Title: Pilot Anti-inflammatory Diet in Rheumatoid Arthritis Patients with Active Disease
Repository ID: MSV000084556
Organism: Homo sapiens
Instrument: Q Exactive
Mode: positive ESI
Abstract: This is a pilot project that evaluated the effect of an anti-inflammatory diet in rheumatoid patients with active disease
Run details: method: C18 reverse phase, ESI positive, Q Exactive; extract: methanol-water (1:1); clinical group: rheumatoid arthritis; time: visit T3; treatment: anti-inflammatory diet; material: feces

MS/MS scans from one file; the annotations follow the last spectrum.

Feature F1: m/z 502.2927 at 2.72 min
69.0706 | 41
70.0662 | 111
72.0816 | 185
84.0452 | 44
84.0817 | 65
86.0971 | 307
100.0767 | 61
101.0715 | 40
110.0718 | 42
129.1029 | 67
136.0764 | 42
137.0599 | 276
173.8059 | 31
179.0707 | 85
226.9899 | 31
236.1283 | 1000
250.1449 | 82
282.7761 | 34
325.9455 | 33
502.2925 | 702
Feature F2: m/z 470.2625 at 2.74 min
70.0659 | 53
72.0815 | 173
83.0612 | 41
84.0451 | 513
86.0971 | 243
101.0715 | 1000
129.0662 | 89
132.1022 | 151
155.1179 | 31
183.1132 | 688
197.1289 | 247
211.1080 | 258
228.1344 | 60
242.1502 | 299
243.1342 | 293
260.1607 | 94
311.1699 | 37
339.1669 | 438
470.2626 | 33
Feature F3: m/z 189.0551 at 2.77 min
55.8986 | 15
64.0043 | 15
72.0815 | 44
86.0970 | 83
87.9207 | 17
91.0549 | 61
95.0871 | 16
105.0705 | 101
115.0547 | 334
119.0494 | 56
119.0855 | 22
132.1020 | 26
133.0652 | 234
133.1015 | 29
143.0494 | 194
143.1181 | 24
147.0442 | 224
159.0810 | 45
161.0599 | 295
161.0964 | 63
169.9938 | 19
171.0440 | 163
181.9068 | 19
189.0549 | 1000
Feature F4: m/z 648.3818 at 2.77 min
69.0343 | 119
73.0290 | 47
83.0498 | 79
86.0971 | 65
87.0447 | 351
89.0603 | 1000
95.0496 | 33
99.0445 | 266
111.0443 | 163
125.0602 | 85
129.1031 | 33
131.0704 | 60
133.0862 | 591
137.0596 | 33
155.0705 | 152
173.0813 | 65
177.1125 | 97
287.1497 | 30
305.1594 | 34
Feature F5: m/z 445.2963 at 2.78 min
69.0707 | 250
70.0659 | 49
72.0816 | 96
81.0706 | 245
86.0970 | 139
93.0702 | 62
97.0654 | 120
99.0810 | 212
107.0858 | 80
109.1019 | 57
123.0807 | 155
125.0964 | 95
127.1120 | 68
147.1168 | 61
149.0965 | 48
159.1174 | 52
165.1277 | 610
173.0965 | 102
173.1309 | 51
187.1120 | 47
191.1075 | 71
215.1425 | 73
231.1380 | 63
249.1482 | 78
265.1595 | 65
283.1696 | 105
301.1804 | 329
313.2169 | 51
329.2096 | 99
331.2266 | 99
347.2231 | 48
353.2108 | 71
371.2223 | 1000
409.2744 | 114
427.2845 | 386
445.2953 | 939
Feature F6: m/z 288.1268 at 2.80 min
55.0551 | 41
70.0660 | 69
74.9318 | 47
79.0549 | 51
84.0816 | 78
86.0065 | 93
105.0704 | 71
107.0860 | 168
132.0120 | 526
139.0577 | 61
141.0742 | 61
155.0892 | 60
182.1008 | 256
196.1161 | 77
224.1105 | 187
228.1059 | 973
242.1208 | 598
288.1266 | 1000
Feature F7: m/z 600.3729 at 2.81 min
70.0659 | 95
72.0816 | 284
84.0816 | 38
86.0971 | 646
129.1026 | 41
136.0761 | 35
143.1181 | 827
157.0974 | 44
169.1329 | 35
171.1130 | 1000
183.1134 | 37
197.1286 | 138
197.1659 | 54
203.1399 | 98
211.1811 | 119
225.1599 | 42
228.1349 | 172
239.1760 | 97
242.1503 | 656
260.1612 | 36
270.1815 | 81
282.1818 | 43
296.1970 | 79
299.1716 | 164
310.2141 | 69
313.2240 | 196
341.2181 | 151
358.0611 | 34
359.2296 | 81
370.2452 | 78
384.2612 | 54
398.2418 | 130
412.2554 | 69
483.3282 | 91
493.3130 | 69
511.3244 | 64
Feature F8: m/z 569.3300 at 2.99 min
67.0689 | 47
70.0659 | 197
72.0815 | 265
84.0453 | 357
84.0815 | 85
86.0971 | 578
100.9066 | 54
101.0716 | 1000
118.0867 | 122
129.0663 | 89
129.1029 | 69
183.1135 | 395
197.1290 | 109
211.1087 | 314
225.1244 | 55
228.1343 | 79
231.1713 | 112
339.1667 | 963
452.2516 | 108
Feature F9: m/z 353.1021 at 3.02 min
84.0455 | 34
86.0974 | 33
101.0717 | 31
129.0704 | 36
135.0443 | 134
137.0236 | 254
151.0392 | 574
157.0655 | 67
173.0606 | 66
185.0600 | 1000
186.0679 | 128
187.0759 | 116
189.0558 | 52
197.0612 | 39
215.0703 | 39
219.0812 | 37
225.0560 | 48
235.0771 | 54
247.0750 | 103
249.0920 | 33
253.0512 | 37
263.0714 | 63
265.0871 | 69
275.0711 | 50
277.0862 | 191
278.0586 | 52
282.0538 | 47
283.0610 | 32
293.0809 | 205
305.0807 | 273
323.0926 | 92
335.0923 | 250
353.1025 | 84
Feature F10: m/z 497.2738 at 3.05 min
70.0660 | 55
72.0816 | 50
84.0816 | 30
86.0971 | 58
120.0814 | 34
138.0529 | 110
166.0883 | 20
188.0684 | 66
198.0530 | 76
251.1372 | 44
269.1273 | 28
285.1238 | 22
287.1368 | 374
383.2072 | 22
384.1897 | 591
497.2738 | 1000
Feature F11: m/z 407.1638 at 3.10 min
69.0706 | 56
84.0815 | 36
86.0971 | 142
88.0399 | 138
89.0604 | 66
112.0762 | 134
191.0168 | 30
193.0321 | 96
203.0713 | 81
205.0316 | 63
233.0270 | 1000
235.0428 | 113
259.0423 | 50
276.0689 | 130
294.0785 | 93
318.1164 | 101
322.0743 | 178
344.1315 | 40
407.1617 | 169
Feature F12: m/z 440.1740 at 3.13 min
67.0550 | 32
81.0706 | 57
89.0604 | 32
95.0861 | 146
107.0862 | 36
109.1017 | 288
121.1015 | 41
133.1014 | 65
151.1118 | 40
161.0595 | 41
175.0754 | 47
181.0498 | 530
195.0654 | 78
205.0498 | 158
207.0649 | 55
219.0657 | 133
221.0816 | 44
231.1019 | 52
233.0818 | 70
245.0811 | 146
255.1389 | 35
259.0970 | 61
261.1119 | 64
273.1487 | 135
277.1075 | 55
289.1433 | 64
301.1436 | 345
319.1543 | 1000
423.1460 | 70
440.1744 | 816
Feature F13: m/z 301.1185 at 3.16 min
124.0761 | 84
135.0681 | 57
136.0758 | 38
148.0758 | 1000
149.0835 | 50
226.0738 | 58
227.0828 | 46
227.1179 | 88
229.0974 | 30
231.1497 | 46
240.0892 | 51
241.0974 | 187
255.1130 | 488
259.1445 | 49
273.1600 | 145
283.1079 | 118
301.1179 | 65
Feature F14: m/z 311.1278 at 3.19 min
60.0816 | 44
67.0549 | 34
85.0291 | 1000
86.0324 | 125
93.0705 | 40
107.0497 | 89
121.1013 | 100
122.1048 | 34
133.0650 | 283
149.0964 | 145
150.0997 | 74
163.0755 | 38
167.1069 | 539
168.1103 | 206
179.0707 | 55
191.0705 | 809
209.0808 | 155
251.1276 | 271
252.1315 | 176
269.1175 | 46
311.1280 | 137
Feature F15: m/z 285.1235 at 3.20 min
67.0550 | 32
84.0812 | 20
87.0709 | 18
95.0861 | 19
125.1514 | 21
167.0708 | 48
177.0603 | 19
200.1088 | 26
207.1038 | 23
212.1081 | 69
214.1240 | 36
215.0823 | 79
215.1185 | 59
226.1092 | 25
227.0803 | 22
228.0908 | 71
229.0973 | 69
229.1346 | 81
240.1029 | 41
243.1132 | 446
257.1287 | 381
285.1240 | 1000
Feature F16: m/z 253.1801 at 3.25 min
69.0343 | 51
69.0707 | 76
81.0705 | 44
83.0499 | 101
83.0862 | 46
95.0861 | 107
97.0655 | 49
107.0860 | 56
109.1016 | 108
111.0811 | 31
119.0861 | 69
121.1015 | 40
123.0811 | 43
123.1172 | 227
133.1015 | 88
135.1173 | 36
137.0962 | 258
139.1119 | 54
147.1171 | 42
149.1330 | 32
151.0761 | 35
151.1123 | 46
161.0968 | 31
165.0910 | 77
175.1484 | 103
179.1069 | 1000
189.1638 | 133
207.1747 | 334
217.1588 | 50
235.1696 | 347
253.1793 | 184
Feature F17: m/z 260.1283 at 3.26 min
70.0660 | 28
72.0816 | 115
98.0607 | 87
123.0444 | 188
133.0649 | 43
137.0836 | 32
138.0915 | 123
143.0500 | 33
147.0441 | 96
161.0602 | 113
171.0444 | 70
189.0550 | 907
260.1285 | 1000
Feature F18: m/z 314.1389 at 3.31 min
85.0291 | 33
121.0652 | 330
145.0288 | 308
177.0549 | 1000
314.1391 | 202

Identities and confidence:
F1 (502.2927): Likely formula C27H39N3O6 ([M+H]+, ion C27H40N3O6+). Likely class: Phenols.
Chance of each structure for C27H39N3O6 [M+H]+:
COc1cc(CCC(=O)NCCCCNCCCNC(=O)CCc2ccc(O)c(OC)c2)ccc1O (in silico) 0.16
COc1ccc(CCC(=O)NCCCCNCCCNC(=O)CCc2ccc(OC)c(O)c2)cc1O (in silico) 0.03
none of these 0.81
Peak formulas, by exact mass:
69.0706 = C5H9+
70.0662 = C4H8N+
72.0816 = C4H10N+
84.0452 = C4H6NO+
84.0817 = C5H10N+
86.0971 = C5H12N+
100.0767 = C5H10NO+
110.0718 = C5H8N3+
129.1029 = C6H13N2O+
136.0764 = C8H10NO+
137.0599 = C8H9O2+
179.0707 = C10H11O3+
236.1283 = C13H18NO3+
250.1449 = C14H20NO3+
502.2925 = C27H40N3O6+ precursor
F2 (470.2625): Likely formula C21H35N5O7 ([M+H]+, ion C21H36N5O7+).
Peak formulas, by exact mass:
70.0659 = C4H8N+
72.0815 = C4H10N+
83.0612 = C4H7N2+
84.0451 = C4H6NO+
86.0971 = C5H12N+
101.0715 = C4H9N2O+
129.0662 = C5H9N2O2+
132.1022 = C6H14NO2+
183.1132 = C9H15N2O2+
197.1289 = C10H17N2O2+
211.1080 = C10H15N2O3+
228.1344 = C10H18N3O3+
242.1502 = C11H20N3O3+
243.1342 = C11H19N2O4+
260.1607 = C11H22N3O4+
339.1669 = C15H23N4O5+
470.2626 = C21H36N5O7+ precursor
F3 (189.0551): Best formula C11H8O3 as [M+H]+; not identified further.
Peak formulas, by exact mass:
91.0549 = C7H7+
105.0705 = C8H9+
115.0547 = C9H7+
119.0494 = C8H7O+
133.0652 = C9H9O+
143.0494 = C10H7O+
147.0442 = C9H7O2+
161.0599 = C10H9O2+
171.0440 = C11H7O2+
189.0549 = C11H9O3+ precursor
F4 (648.3818): Likely formula C28H54O15 ([M+NH4]+, ion C28H58NO15+).
Chance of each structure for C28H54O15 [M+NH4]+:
OCCOCCOCCOCCOCCOCCOC1COC2C(OCCOCCOCCOCCOCCO)COC12 (in silico) 0.14
none of these 0.86
Peak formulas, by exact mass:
69.0343 = C4H5O+
73.0290 = C3H5O2+
83.0498 = C5H7O+
87.0447 = C4H7O2+
89.0603 = C4H9O2+
99.0445 = C5H7O2+
111.0443 = C6H7O2+
125.0602 = C7H9O2+
131.0704 = C6H11O3+
133.0862 = C6H13O3+
155.0705 = C8H11O3+
173.0813 = C8H13O4+
177.1125 = C8H17O4+
F5 (445.2963): The ion is best explained as C27H41O5+.
Peak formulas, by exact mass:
69.0707 = C5H9+
81.0706 = C6H9+
93.0702 = C7H9+
97.0654 = C6H9O+
99.0810 = C6H11O+
107.0858 = C8H11+
109.1019 = C8H13+
123.0807 = C8H11O+
125.0964 = C8H13O+
127.1120 = C8H15O+
147.1168 = C11H15+
149.0965 = C10H13O+
159.1174 = C12H15+
165.1277 = C11H17O+
173.0965 = C12H13O+
187.1120 = C13H15O+
191.1075 = C12H15O2+
231.1380 = C15H19O2+
283.1696 = C19H23O2+
301.1804 = C19H25O3+
313.2169 = C21H29O2+
331.2266 = C21H31O3+
347.2231 = C21H31O4+
371.2223 = C23H31O4+
409.2744 = C27H37O3+
427.2845 = C27H39O4+
445.2953 = C27H41O5+ precursor
F6 (288.1268): Likely formula C13H21NO4S ([M+H]+, ion C13H22NO4S+). Likely class: Carboxylic acids and derivatives. Estimated probability 0.88.
Peak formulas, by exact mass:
55.0551 = C4H7+
70.0660 = C4H8N+
79.0549 = C6H7+
84.0816 = C5H10N+
86.0065 = C3H4NS+
105.0704 = C8H9+
107.0860 = C8H11+
132.0120 = C4H6NO2S+
139.0577 = C8H11S+
141.0742 = C8H13S+
155.0892 = C9H15S+
182.1008 = C10H16NS+
196.1161 = C11H18NS+
224.1105 = C12H18NOS+
228.1059 = C11H18NO2S+
242.1208 = C12H20NO2S+
288.1266 = C13H22NO4S+ precursor
F7 (600.3729): Likely formula C27H49N7O8 ([M+H]+, ion C27H50N7O8+). Estimated probability 0.92.
Peak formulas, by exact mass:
70.0659 = C4H8N+
72.0816 = C4H10N+
86.0971 = C5H12N+
129.1026 = C6H13N2O+
143.1181 = C7H15N2O+
157.0974 = C7H13N2O2+
171.1130 = C8H15N2O2+
197.1286 = C10H17N2O2+
197.1659 = C11H21N2O+
203.1399 = C9H19N2O3+
211.1811 = C12H23N2O+
225.1599 = C12H21N2O2+
228.1349 = C10H18N3O3+
239.1760 = C13H23N2O2+
242.1503 = C11H20N3O3+
270.1815 = C13H24N3O3+
282.1818 = C14H24N3O3+
296.1970 = C15H26N3O3+
310.2141 = C16H28N3O3+
313.2240 = C15H29N4O3+
359.2296 = C16H31N4O5+
398.2418 = C18H32N5O5+
412.2554 = C19H34N5O5+
511.3244 = C24H43N6O6+
F8 (569.3300): Likely formula C26H44N6O8 ([M+H]+, ion C26H45N6O8+).
Chance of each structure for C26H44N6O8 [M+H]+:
CCC(C)C(NC(=O)C(CCC(N)=O)NC(=O)C(NC(=O)C1CCC(=O)N1)C(C)C)C(=O)NC(C(=O)O)C(C)C (in silico) 0.06
CC(C)CC(NC(=O)C(CCC(N)=O)NC(=O)C(NC(=O)C1CCC(=O)N1)C(C)C)C(=O)NC(C(=O)O)C(C)C (in silico) 0.05
none of these 0.89
Peak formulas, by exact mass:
70.0659 = C4H8N+
72.0815 = C4H10N+
84.0453 = C4H6NO+
84.0815 = C5H10N+
86.0971 = C5H12N+
101.0716 = C4H9N2O+
118.0867 = C5H12NO2+
129.0663 = C5H9N2O2+
129.1029 = C6H13N2O+
183.1135 = C9H15N2O2+
197.1290 = C10H17N2O2+
211.1087 = C10H15N2O3+
225.1244 = C11H17N2O3+
228.1343 = C10H18N3O3+
231.1713 = C11H23N2O3+
339.1667 = C15H23N4O5+
452.2516 = C21H34N5O6+
F9 (353.1021): Level 3: related to the [M+H-H2O]+ ion of Sesamin, c1cc2c(cc1C1OCC3C(c4ccc5c(c4)OCO5)OCC13)OCO2, with +O (+15.9949 Da). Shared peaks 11, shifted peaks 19. That gives C20H17O6+. The formula is firmer than the structure.
Peak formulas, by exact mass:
129.0704 = C10H9+
135.0443 = C8H7O2+
151.0392 = C8H7O3+
157.0655 = C11H9O+
173.0606 = C11H9O2+
185.0600 = C12H9O2+
187.0759 = C12H11O2+
189.0558 = C11H9O3+
197.0612 = C13H9O2+
215.0703 = C13H11O3+
219.0812 = C16H11O+
225.0560 = C14H9O3+
235.0771 = C16H11O2+
249.0920 = C17H13O2+
253.0512 = C15H9O4+
263.0714 = C17H11O3+
265.0871 = C17H13O3+
275.0711 = C18H11O3+
277.0862 = C18H13O3+
283.0610 = C16H11O5+
293.0809 = C18H13O4+
305.0807 = C19H13O4+
323.0926 = C19H15O5+
335.0923 = C20H15O5+
353.1025 = C20H17O6+ precursor
F10 (497.2738): Likely formula C25H38N4O5 ([M+Na]+, ion C25H38N4NaO5+). Likely class: Polypeptides. Estimated probability 0.98.
Chance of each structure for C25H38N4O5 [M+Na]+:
CCC(C)C(NC(=O)C1CCCN1C(=O)C(Cc1ccccc1)NC(=O)C(N)C(C)C)C(=O)O (in silico) 0.07
CC(C)CC(NC(=O)C1CCCN1C(=O)C(Cc1ccccc1)NC(=O)C(N)C(C)C)C(=O)O (in silico) 0.06
none of these 0.87
Peak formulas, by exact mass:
70.0660 = C4H8N+
72.0816 = C4H10N+
84.0816 = C5H10N+
86.0971 = C5H12N+
120.0814 = C8H10N+
138.0529 = C5H9NNaO2+
188.0684 = C9H11NNaO2+
198.0530 = C10H9NNaO2+
251.1372 = C11H20N2NaO3+
269.1273 = C14H18N2NaO2+
384.1897 = C19H27N3NaO4+
497.2738 = C25H38N4NaO5+ precursor
F11 (407.1638): Likely formula C20H26N2O5S ([M+H]+, ion C20H27N2O5S+). Estimated probability 0.96.
Peak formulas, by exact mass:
69.0706 = C5H9+
86.0971 = C5H12N+
88.0399 = C3H6NO2+
112.0762 = C6H10NO+
193.0321 = C10H9O2S+
203.0713 = C12H11O3+
205.0316 = C11H9O2S+
233.0270 = C12H9O3S+
235.0428 = C12H11O3S+
259.0423 = C14H11O3S+
276.0689 = C14H14NO3S+
318.1164 = C17H20NO3S+
322.0743 = C15H16NO5S+
407.1617 = C20H27N2O5S+ precursor
F12 (440.1740): Best ion formula, uncertain: C21H30NO7S+.
Peak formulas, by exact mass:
81.0706 = C6H9+
95.0861 = C7H11+
109.1017 = C8H13+
121.1015 = C9H13+
133.1014 = C10H13+
151.1118 = C10H15O+
161.0595 = C10H9O2+
175.0754 = C11H11O2+
181.0498 = C9H9O4+
195.0654 = C10H11O4+
205.0498 = C11H9O4+
207.0649 = C11H11O4+
219.0657 = C12H11O4+
221.0816 = C12H13O4+
231.1019 = C14H15O3+
233.0818 = C13H13O4+
245.0811 = C14H13O4+
259.0970 = C15H15O4+
261.1119 = C15H17O4+
273.1487 = C17H21O3+
277.1075 = C15H17O5+
289.1433 = C17H21O4+
301.1436 = C18H21O4+
319.1543 = C18H23O5+
440.1744 = C21H30NO7S+ precursor
F13 (301.1185): Likely formula C16H16N2O4 ([M+H]+, ion C16H17N2O4+). Estimated probability 0.87.
Peak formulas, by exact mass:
124.0761 = C7H10NO+
148.0758 = C9H10NO+
227.0828 = C13H11N2O2+
227.1179 = C14H15N2O+
241.0974 = C14H13N2O2+
255.1130 = C15H15N2O2+
283.1079 = C16H15N2O3+
301.1179 = C16H17N2O4+ precursor
F14 (311.1278): Best ion formula, uncertain: C19H19O4+.
Peak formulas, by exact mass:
85.0291 = C4H5O2+
107.0497 = C7H7O+
121.1013 = C9H13+
133.0650 = C9H9O+
149.0964 = C10H13O+
179.0707 = C10H11O3+
191.0705 = C11H11O3+
209.0808 = C11H13O4+
269.1175 = C17H17O3+
311.1280 = C19H19O4+ precursor
F15 (285.1235): Composition C16H17N2O3+; not identified further. Estimated probability 0.99.
Chance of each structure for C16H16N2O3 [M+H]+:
CCCc1cc(=O)[nH]c2c1C(=O)C1=C(NC=CC1C)C2=O 0.06
CCC1=C(C)C(=O)n2c1cc1c(C)c(C=O)c(C)n1c2=O 0.04
none of these 0.90
Peak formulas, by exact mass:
67.0550 = C5H7+
84.0812 = C5H10N+
95.0861 = C7H11+
167.0708 = C9H11O3+
212.1081 = C14H14NO+
214.1240 = C14H16NO+
215.0823 = C12H11N2O2+
215.1185 = C13H15N2O+
228.0908 = C13H12N2O2+•
229.0973 = C13H13N2O2+
229.1346 = C14H17N2O+
240.1029 = C15H14NO2+
243.1132 = C14H15N2O2+
257.1287 = C15H17N2O2+
285.1240 = C16H17N2O3+ precursor
F16 (253.1801): Likely formula C15H24O3 ([M+H]+, ion C15H25O3+).
Peak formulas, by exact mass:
69.0343 = C4H5O+
69.0707 = C5H9+
81.0705 = C6H9+
83.0499 = C5H7O+
83.0862 = C6H11+
95.0861 = C7H11+
97.0655 = C6H9O+
107.0860 = C8H11+
109.1016 = C8H13+
119.0861 = C9H11+
121.1015 = C9H13+
123.0811 = C8H11O+
123.1172 = C9H15+
133.1015 = C10H13+
137.0962 = C9H13O+
139.1119 = C9H15O+
147.1171 = C11H15+
151.1123 = C10H15O+
165.0910 = C10H13O2+
175.1484 = C13H19+
179.1069 = C11H15O2+
189.1638 = C14H21+
207.1747 = C14H23O+
217.1588 = C15H21O+
235.1696 = C15H23O2+
253.1793 = C15H25O3+ precursor
F17 (260.1283): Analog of Piperyline (O=C(C=CC=Cc1ccc2c(c1)OCO2)N1CCCC1); mass difference -12.0000, -C. 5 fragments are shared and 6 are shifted. Ion C15H18NO3+, neutral C15H17NO3. The link is tentative.
Peak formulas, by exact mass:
98.0607 = C5H8NO+
123.0444 = C7H7O2+
133.0649 = C9H9O+
143.0500 = C10H7O+
147.0441 = C9H7O2+
161.0602 = C10H9O2+
171.0444 = C11H7O2+
189.0550 = C11H9O3+
260.1285 = C15H18NO3+ precursor
F18 (314.1389): Composition C18H20NO4+; not identified further. Estimated probability 1.00.
Peak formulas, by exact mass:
121.0652 = C8H9O+
145.0288 = C9H5O2+
177.0549 = C10H9O3+
314.1391 = C18H20NO4+ precursor
